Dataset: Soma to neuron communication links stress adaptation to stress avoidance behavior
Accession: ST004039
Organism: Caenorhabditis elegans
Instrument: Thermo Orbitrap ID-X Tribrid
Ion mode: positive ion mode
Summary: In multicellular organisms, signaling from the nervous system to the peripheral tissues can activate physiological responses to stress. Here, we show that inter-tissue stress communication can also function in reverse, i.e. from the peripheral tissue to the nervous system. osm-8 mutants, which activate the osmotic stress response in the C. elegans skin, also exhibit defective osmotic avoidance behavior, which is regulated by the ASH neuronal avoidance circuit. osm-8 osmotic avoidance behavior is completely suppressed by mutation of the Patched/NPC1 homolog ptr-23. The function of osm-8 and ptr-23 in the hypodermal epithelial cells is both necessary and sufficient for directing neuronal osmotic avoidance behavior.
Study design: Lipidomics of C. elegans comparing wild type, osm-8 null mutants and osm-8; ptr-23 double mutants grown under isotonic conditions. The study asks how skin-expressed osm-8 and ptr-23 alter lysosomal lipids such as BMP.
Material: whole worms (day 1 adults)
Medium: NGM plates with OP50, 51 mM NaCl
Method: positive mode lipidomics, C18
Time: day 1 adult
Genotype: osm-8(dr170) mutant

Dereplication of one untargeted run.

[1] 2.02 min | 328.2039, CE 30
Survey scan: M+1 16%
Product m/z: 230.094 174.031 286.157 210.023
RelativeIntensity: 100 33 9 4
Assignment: Unassigned.

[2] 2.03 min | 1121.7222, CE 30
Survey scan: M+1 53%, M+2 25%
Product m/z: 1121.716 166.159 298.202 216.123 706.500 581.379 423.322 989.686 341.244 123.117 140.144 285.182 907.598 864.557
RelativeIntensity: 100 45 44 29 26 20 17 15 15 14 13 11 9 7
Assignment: No confident match or formula.

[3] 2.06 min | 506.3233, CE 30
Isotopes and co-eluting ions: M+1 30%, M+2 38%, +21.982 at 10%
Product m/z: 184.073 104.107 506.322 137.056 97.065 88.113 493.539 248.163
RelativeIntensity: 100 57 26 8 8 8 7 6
label: [C5H15NO4P+] [C5H14NO+] [C25H49NO7P+ precursor] - [C6H9O+] [C5H14N+] - [C15H22NO2+]
Assignment: Fragments are those of a lysophosphatidylcholine. Mass fits LPC 17:2, C25H48NO7P, as [M+H]+.

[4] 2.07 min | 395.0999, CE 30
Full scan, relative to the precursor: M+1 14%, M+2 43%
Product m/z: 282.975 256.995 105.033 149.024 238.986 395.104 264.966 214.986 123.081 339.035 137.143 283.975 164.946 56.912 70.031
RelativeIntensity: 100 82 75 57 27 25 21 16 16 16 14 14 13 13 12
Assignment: No annotation.

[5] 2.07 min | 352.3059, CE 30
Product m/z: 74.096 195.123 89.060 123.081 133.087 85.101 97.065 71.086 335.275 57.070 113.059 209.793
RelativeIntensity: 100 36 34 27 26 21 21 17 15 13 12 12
label: - [C8H19O5+] - [C8H11O+] - [C6H13+] [C6H9O+] [C5H11+] - [C4H9+] [C6H9O2+] -
Assignment: Ion formula C18H42NO5+; adduct and structure open. Estimated probability 0.99.

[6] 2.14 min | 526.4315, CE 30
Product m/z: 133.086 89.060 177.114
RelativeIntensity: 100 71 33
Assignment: Ion formula C27H60NO8+; adduct and structure open. Estimated probability 0.99.

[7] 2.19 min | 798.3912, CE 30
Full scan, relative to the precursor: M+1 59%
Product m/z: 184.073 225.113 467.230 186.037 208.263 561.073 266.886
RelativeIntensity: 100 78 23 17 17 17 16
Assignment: Unknown.

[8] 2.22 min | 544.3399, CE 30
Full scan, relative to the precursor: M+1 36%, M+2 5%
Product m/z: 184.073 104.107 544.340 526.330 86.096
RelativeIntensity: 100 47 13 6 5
label: [C5H15NO4P+] [C5H14NO+] [C28H51NO7P+ precursor] [C28H49NO6P+] [C5H12N+]
Assignment: Lipid: LPC 20:4 (C28H50NO7P, [M+H]+).

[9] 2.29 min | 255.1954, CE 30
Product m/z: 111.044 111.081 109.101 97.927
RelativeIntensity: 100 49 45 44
label: [C6H7O2+] [C7H11O+] [C8H13+] -
Assignment: Ion formula C15H27O3+; adduct and structure open. Estimated probability 0.97.
Structure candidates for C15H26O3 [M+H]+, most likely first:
  2-ethoxy-6-octyl-2H-pyran-5-one, CCCCCCCCC1OC(OCC)C=CC1=O: 0.05
  4-decyl-3-hydroxy-2-methyl-2H-furan-5-one, CCCCCCCCCCC1=C(O)C(C)OC1=O: 0.04
  pentadecane-2,5,8-trione, CCCCCCCC(=O)CCC(=O)CCC(C)=O: 0.04
  none of these: 0.87

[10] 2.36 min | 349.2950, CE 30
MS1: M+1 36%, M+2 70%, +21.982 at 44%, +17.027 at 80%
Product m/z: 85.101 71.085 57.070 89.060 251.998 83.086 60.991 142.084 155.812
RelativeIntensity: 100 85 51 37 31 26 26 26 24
label: [C6H13+] [C5H11+] [C4H9+] - - [C6H11+] [CHO3+] - -
Assignment: Likely formula C19H40O5 ([M+H]+, ion C19H41O5+). Estimated probability 0.92.

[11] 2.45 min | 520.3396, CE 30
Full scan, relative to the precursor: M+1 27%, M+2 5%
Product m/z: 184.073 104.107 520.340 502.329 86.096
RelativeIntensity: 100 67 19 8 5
label: [C5H15NO4P+] [C5H14NO+] [C26H51NO7P+ precursor] [C26H49NO6P+] [C5H12N+]
Assignment: Level 3: LPC 18:2 | C26H50NO7P | [M+H]+.

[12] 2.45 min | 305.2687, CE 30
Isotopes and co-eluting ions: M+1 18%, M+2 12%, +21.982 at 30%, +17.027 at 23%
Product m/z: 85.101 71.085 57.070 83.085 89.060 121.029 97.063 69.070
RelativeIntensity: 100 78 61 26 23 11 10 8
label: [C6H13+] [C5H11+] [C4H9+] [C6H11+] - - - [C5H9+]
Assignment: Likely formula C17H36O4 ([M+H]+, ion C17H37O4+). Estimated probability 0.98.
Structure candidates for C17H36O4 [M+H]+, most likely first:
  2-[2-(2-undecoxyethoxy)ethoxy]ethanol, CCCCCCCCCCCOCCOCCOCCO: 0.17
  2-[2-[2-(8-methyldecoxy)ethoxy]ethoxy]ethanol, CCC(C)CCCCCCCOCCOCCOCCO: 0.13
  none of these: 0.70
